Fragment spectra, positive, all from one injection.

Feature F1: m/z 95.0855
95.0855 100 = C7H11+ precursor; 93.0699 16; 91.0541 3; 67.0544 97 = C5H7+ loss of C2H4; 65.0388 5 = C5H5+ loss of C2H6; 55.0546 29 = C4H7+ loss of C3H4; 53.0389 5 = C4H5+ loss of C3H6
-> Ion formula C7H11+; adduct and structure open. Possibly formed in the source. tR 1 s.

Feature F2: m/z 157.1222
157.1222 20 = C9H17O2+ precursor; 142.0778 12; 139.1117 26 = C9H15O+ loss of H2O; 139.0756 11; 133.9525 4; 129.0696 7; 121.1012 17 = C9H13+ loss of 2 H2O; 115.9641 17; 113.9637 7; 111.1168 4 = C8H15+ loss of CH2O2
111.0805 11 = C7H11O+ loss of C2H6O; 111.0440 5; 97.1012 34 = C7H13+ loss of C2H4O2; 97.0648 28 = C6H9O+ loss of C3H8O; 95.0855 31 = C7H11+ loss of C2H6O2; 93.0699 36 = C7H9+ loss of C2H8O2; 91.0540 4 = C7H7+ loss of C2H10O2; 86.0963 6; 83.0855 39 = C6H11+ loss of C3H6O2; 83.0491 43 = C5H7O+ loss of C4H10O
81.0699 26 = C6H9+ loss of C3H8O2; 79.0543 27 = C6H7+ loss of C3H10O2; 74.9376 8; 73.0648 4 = C4H9O+ loss of C5H8O; 73.0284 6 = C3H5O2+ loss of C6H12; 72.9372 7; 71.0855 9 = C5H11+ loss of C4H6O2; 71.0492 7 = C4H7O+ loss of C5H10O; 69.0700 100 = C5H9+ loss of C4H8O2; 69.0336 6 = C4H5O+ loss of C5H12O
67.0543 20 = C5H7+ loss of C4H10O2; 59.0493 6 = C3H7O+ loss of C6H10O; 57.0702 17 = C4H9+; 57.0337 11 = C3H5O+; 55.0546 91 = C4H7+; 55.0182 8 = C3H3O+
-> Ion C9H17O2+, likely [M+H]+ of C9H16O2; structure open. Likely class: Lactones. tR 3 s.
Structure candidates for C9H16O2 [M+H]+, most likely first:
- Hept-trans-2-en-1-yl acetate, CCCCC=CCOC(C)=O 7%
- hex-2-en-1-yl propanoate, CCCC=CCOC(=O)CC 6%
- Delta-nonalactone, CCCCC1CCCC(=O)O1 4%
- Allyl hexanoate, C=CCOC(=O)CCCCC 3%
- not listed 80%

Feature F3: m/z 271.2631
271.2638 100 = C17H35O2+ precursor; 201.1646 2; 187.1486 4; 159.1169 2; 149.1329 4 = C11H17+; 145.1012 2; 135.1171 4 = C10H15+; 131.1067 3 = C7H15O2+; 131.0856 2; 123.1168 1
121.1013 8 = C9H13+; 119.0855 2; 117.0908 10 = C6H13O2+; 109.1011 7 = C8H13+; 107.0857 4 = C8H11+; 105.0701 2; 103.0754 19 = C5H11O2+; 97.1013 5 = C7H13+; 97.0649 2 = C6H9O+; 95.0855 7 = C7H11+
93.0699 6 = C7H9+; 89.0598 4; 85.1012 5 = C6H13+; 85.0647 1; 83.0855 12 = C6H11+; 81.0700 10 = C6H9+; 79.0543 4 = C6H7+; 73.0648 6 = C4H9O+; 71.0856 13 = C5H11+; 71.0492 4 = C4H7O+
69.0699 19 = C5H9+; 67.0544 5 = C5H7+; 59.0494 4 = C3H7O+; 57.0702 41 = C4H9+; 55.0546 13 = C4H7+; 53.0025 2
-> Ion C17H35O2+, likely [M+H]+ of C17H34O2; structure open. Likely class: Fatty Acyls. tR 3 s.
Structure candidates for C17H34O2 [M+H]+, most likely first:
- Methyl hexadecanoate, CCCCCCCCCCCCCCCC(=O)OC 19%
- not listed 81%

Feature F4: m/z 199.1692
199.1667 4; 181.1578 5 = C12H21O+ loss of H2O; 181.0861 4; 163.1475 8 = C12H19+ loss of 2 H2O; 143.0852 3; 140.9512 20; 126.9718 18; 125.0959 4; 121.1012 13 = C9H13+ loss of C3H10O2; 111.1169 16 = C8H15+ loss of C4H8O2
111.0805 4; 109.1012 8 = C8H13+ loss of C4H10O2; 107.0856 15 = C8H11+ loss of C4H12O2; 100.0757 16; 97.1013 32 = C7H13+; 97.0645 11 = C6H9O+; 95.0856 18 = C7H11+; 93.0701 16 = C7H9+; 85.9453 13; 85.1011 4
85.0649 4; 83.0855 59 = C6H11+; 83.0490 12 = C5H7O+; 81.0699 18 = C6H9+; 79.0543 14 = C6H7+; 74.0964 52; 72.0443 9; 71.0856 5 = C5H11+; 71.0491 9 = C4H7O+; 69.0700 100 = C5H9+
67.9349 15; 67.0544 19 = C5H7+; 57.0702 27 = C4H9+; 57.0336 8 = C3H5O+; 55.0546 71 = C4H7+; 51.9403 5
-> Ion formula C12H23O2+; adduct and structure open. tR 4 s.
Structure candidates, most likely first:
- 5-Dodecanolide, CCCCCCCC1CCCC(=O)O1 as [M+H]+ 30%
- 3-hydroxylauric acid, CCCCCCCCCC(O)CC(=O)O as [M+H-H2O]+ 3%
- not listed 67%

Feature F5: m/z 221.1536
221.1535 100 = C14H21O2+ precursor; 203.1796 7; 203.1442 9; 193.1589 79 = C13H21O+ loss of CO; 179.1062 8 = C11H15O2+ loss of C3H6; 175.1484 44 = C13H19+ loss of CH2O2; 165.0910 45 = C10H13O2+ loss of C4H8; 163.1119 10 = C11H15O+ loss of C3H6O; 153.0910 33 = C9H13O2+ loss of C5H8; 151.1115 10 = C10H15O+ loss of C4H6O
147.1176 12 = C11H15+ loss of C3H6O2; 137.0962 55 = C9H13O+ loss of C5H8O; 135.0802 23 = C9H11O+ loss of C5H10O; 133.1012 35 = C10H13+ loss of C4H8O2; 123.1168 13 = C9H15+ loss of C5H6O2; 123.0803 31 = C8H11O+ loss of C6H10O; 121.1011 22 = C9H13+; 121.0647 48 = C8H9O+; 119.0854 46 = C9H11+; 111.0805 65 = C7H11O+
109.1012 83 = C8H13+; 109.0646 11 = C7H9O+; 107.0854 41 = C8H11+; 105.0698 29 = C8H9+; 95.0855 73 = C7H11+; 95.0494 8 = C6H7O+; 93.0698 25 = C7H9+; 91.0541 25 = C7H7+; 83.0855 36 = C6H11+; 81.0699 92 = C6H9+
79.0542 12 = C6H7+; 73.0468 11; 69.0700 35 = C5H9+; 67.0544 53 = C5H7+; 57.0703 67 = C4H9+; 55.0545 33 = C4H7+
-> Ion formula C14H21O2+; adduct and structure open. tR 4 s.

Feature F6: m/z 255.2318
237.2216 21 = C16H29O+ loss of H2O; 219.2104 31 = C16H27+ loss of 2 H2O; 195.1380 19; 185.1319 6; 173.1326 24; 167.1436 6 = C11H19O+ loss of C5H12O; 163.1484 10; 153.1280 6 = C10H17O+; 149.1323 12; 145.1017 7
139.1112 11 = C9H15O+; 137.1331 6 = C10H17+; 135.1169 26 = C10H15+; 130.1589 70; 121.1011 27 = C9H13+; 113.9635 41; 111.1170 9 = C8H15+; 111.0807 6 = C7H11O+; 109.1014 25 = C8H13+; 107.0854 27 = C8H11+
105.0701 7 = C8H9+; 97.1010 47 = C7H13+; 97.0648 23 = C6H9O+; 95.0857 41 = C7H11+; 93.0698 29 = C7H9+; 85.1012 12 = C6H13+; 83.0855 67 = C6H11+; 83.0490 7 = C5H7O+; 81.0700 50 = C6H9+; 79.0543 20 = C6H7+
72.9370 11; 71.0855 29 = C5H11+; 69.0700 100 = C5H9+; 67.0544 36 = C5H7+; 57.0702 82 = C4H9+; 55.0545 67 = C4H7+
-> Ion formula C16H31O2+; adduct and structure open. Likely class: Fatty Acyls. tR 4 s.

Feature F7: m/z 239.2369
239.2380 7 = C16H31O+ precursor; 203.1799 5; 137.0954 4; 133.1001 5; 123.1170 11 = C9H15+; 121.1011 6 = C9H13+; 119.0858 6; 109.1011 42 = C8H13+; 107.0854 5 = C8H11+; 105.0702 7
97.1015 7 = C7H13+; 95.0856 100 = C7H11+; 93.0701 10 = C7H9+; 85.1011 20 = C6H13+; 85.0648 7 = C5H9O+; 84.0002 5; 83.0855 27 = C6H11+; 81.0699 79 = C6H9+; 79.0541 6 = C6H7+; 71.0856 39 = C5H11+
71.0492 5 = C4H7O+; 69.0700 44 = C5H9+; 67.9185 5; 67.0544 61 = C5H7+; 57.0702 78 = C4H9+; 57.0339 7 = C3H5O+; 55.0546 34 = C4H7+
-> Ion formula C16H31O+; adduct and structure open. Likely class: Fatty Acyls. tR 5 s.

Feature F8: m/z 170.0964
170.0963 100 = C12H12N+ precursor; 153.0698 2 = C12H9+ loss of NH3; 128.9509 1; 113.9636 4; 111.9682 1; 96.0890 1; 93.0573 25 = C6H7N+•; 92.0494 20 = C6H6N+ loss of C6H6; 81.0698 1; 72.9371 2
65.0387 2 = C5H5+; 56.9650 1; 56.9426 1
-> Ion formula C12H12N+; adduct and structure open. Likely class: Benzene and substituted derivatives. tR 8 s.

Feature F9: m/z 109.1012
109.1012 55 = C8H13+ precursor; 107.0856 4; 81.0699 35 = C6H9+ loss of C2H4; 81.0336 9; 79.0543 12 = C6H7+ loss of C2H6; 69.0701 4 = C5H9+ loss of C3H4; 67.9350 21; 67.0544 100 = C5H7+ loss of C3H6; 65.0387 4; 55.0546 10 = C4H7+ loss of C4H6
53.0390 3
-> Ion formula C8H13+; adduct and structure open. tR 12 s.

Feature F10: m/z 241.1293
241.1301 100 = C10H17N4O3+ precursor; 224.1029 7 = C10H14N3O3+ loss of NH3; 212.1030 3 = C9H14N3O3+ loss of CH3N; 198.9828 1; 197.1397 6 = C9H17N4O+ loss of CO2; 196.0968 4; 185.0134 3; 180.9040 3; 180.1132 5 = C9H14N3O+ loss of CH3NO2; 179.1293 2 = C9H15N4+ loss of CH2O3
170.0924 29 = C7H12N3O2+ (*NC(Cc1cncn1C)C(=O)O); 168.1132 4 = C8H14N3O+ loss of C2H3NO2; 167.0028 5; 153.0658 13 = C7H9N2O2+ (*C(Cc1cncn1C)C(=O)O); 150.1026 4 = C8H12N3+ loss of C2H5NO3; 142.9479 3; 135.0555 2 = C7H7N2O+; 128.1069 3; 126.1026 21 = C6H12N3+; 124.0870 6 = C6H10N3+
120.9662 2; 116.0707 2; 109.0760 70 = C6H9N2+; 97.0760 6 = C5H9N2+ (*Cc1cncn1C); 96.0682 17; 95.0603 6 = C5H7N2+ (*Cc1cncn1C); 84.0808 6; 83.0604 2 = C4H7N2+ (*c1cncn1C); 70.0652 3; 68.0496 4 = C4H6N+
58.0654 11 = C3H8N+
-> [M+H]+ of Anserine (C10H16N4O3); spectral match. C(=O)(CCN)NC(Cc1cncn1C)C(=O)O. (Organic acids and derivatives > Peptidomimetics). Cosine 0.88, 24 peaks. tR 19 s.

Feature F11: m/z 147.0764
147.0765 3 = C5H11N2O3+ precursor; 130.0863 9; 130.0499 53 = C5H8NO3+ loss of NH3; 102.0553 3 = C4H8NO2+ loss of CH3NO; 101.0709 4 = C4H9N2O+ loss of CH2O2; 84.0808 40; 84.0444 100 = C4H6NO+ loss of CH5NO2; 56.0498 3 = C3H6N+ loss of C2H5NO3
-> Glutamine, C5H10N2O3, [M+H]+, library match (level 2). SMILES N=C(O)CCC(N)C(=O)O. Class: Organic acids and derivatives / Carboxylic acids and derivatives. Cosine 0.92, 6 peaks. tR 20 s.

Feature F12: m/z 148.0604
148.0602 5 = C5H10NO4+ precursor; 131.0534 3; 130.0500 18 = C5H8NO3+ loss of H2O; 102.0550 24 = C4H8NO2+ loss of CH2O2; 85.0839 3; 85.0477 4; 85.0285 2 = C4H5O2+ loss of CH5NO2; 84.0444 100 = C4H6NO+ loss of CH2O2 + H2O; 56.0498 4 = C3H6N+ loss of C2H4O4
-> [M+H]+ of glutamic acid (C5H9NO4); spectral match. NC(CCC(=O)O)C(=O)O No standard was run, so an isomer is possible. Class: Organic acids and derivatives > Carboxylic acids and derivatives. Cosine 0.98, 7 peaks. tR 21 s.

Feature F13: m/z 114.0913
114.0913 100 = C6H12NO+ precursor; 110.0712 1; 97.0648 3 = C6H9O+ loss of NH3; 96.0808 7 = C6H10N+ loss of H2O; 86.0966 1 = C5H12N+ loss of CO; 86.0713 4; 86.0603 1 = C4H8NO+ loss of C2H4; 82.0288 2; 79.0543 11 = C6H7+ loss of H2O + NH3; 72.9372 1
72.0808 1 = C4H10N+ loss of C2H2O; 72.0444 1 = C3H6NO+ loss of C3H6; 71.0855 1 = C5H11+ loss of HNCO; 69.0700 7 = C5H9+ loss of CH3NO; 68.0495 3 = C4H6N+ loss of C2H6O; 67.0543 1 = C5H7+ loss of CH5NO; 55.0546 1 = C4H7+ loss of C2H5NO; 55.0182 1 = C3H3O+ loss of C3H9N
-> Ion formula C6H12NO+; adduct and structure open. tR 22 s.

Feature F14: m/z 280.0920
280.0921 88 = C8H20NNaO6P+ precursor; 221.0186 100 = C5H11NaO6P+ (*CCOP(=O)([O-])OCC(O)CO); 181.9793 3; 120.0808 5; 104.1070 94 = C5H14NO+ choline; 86.0964 28 = C5H12N+; 71.0730 3; 60.0810 3 = C3H10N+ protonated trimethylamine
-> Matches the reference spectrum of Glycero-3-phosphocholine. Formula C8H20NO6P, ion [M+Na]+, structure O(CC[N+](C)(C)C)P(=O)([O-])OCC(O)CO. Compound class: Lipids and lipid-like molecules / Glycerophospholipids. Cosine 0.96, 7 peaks. tR 26 s.

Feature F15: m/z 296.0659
296.0662 61 = C8H20KNO6P+ precursor; 277.9183 3; 264.2413 2; 246.2298 2; 236.9925 35 = C5H11KO6P+ (*CCOP(=O)([O-])OCC(O)CO); 197.9522 2; 169.9862 3; 136.0758 2; 126.0220 5; 104.1070 100 = C5H14NO+ choline
86.0965 23 = C5H12N+; 84.0808 2; 71.0730 2; 69.0700 2; 60.0810 3
-> Glycero-3-phosphocholine, C[N+](C)(C)CCOP(=O)([O-])OCC(O)CO; C8H20NO6P, [M+K]+. No standard was run. Likely class: Glycerophospholipids. tR 26 s.
Structure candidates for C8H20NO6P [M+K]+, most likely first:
- Glycero-3-phosphocholine, C[N+](C)(C)CCOP(=O)([O-])OCC(O)CO 94%
- not listed 6%

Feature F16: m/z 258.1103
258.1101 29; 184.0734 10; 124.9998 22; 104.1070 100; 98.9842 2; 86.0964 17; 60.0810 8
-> Unknown. tR 27 s.

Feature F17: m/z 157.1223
157.1221 25 = C9H17O2+ precursor; 139.1118 36 = C9H15O+ loss of H2O; 139.0755 32; 130.9819 38; 128.9866 13; 121.1012 23 = C9H13+ loss of 2 H2O; 121.0651 7; 116.9663 9; 115.9639 20; 111.0804 34 = C7H11O+ loss of C2H6O
111.0743 11; 111.0554 11; 111.0440 16; 97.1012 32 = C7H13+ loss of C2H4O2; 97.0648 73 = C6H9O+ loss of C3H8O; 97.0282 7; 95.0855 37 = C7H11+ loss of C2H6O2; 95.0491 13 = C6H7O+ loss of C3H10O; 93.0699 61 = C7H9+ loss of C2H8O2; 86.0964 8
83.0855 20 = C6H11+ loss of C3H6O2; 83.0492 50 = C5H7O+ loss of C4H10O; 81.0699 38 = C6H9+ loss of C3H8O2; 79.0543 31 = C6H7+ loss of C3H10O2; 75.0554 11; 74.9378 15; 71.0857 9 = C5H11+ loss of C4H6O2; 71.0493 13 = C4H7O+ loss of C5H10O; 69.0700 100 = C5H9+ loss of C4H8O2; 69.0335 11 = C4H5O+ loss of C5H12O
67.0543 24 = C5H7+ loss of C4H10O2; 57.0702 12 = C4H9+; 57.0338 17 = C3H5O+; 56.9651 23; 55.0546 67 = C4H7+; 55.0182 19 = C3H3O+
-> Ion C9H17O2+, likely [M+H]+ of C9H16O2; structure open. tR 30 s.

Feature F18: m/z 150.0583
150.0577 11 = C5H12NO2S+ precursor; 133.0318 55 = C5H9O2S+ loss of NH3; 132.0037 4; 131.9299 8; 122.0192 8; 105.9630 12; 104.0528 70 = C4H10NS+ loss of CH2O2; 102.0550 24 = C4H8NO2+ loss of CH4S; 99.0034 4; 90.9033 11
87.0263 10 = C4H7S+ loss of CH5NO2; 85.0284 3 = C4H5O2+ loss of CH7NS; 84.0444 4 = C4H6NO+ loss of CH6OS; 74.0601 7 = C3H8NO+ loss of C2H4OS; 74.0237 5 = C2H4NO2+ loss of C3H8S; 61.0109 46 = C2H5S+ loss of C3H7NO2; 56.0498 100 = C3H6N+ loss of C2H6O2S
-> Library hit: Methionine; C5H11NO2S; [M+H]+; CSCCC(N)C(=O)O. Compound class: Organic acids and derivatives > Carboxylic acids and derivatives. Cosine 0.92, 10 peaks. tR 31 s.

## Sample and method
Organism: Mus musculus
Mass spectrometer: Q Exactive
Preparation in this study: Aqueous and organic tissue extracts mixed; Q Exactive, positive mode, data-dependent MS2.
Method: Q Exactive, positive mode, ddMS2
Extract: aqueous and organic extracts mixed
Material: oesophagus tissue
Project: Mice GIMap Oesophagus Positive
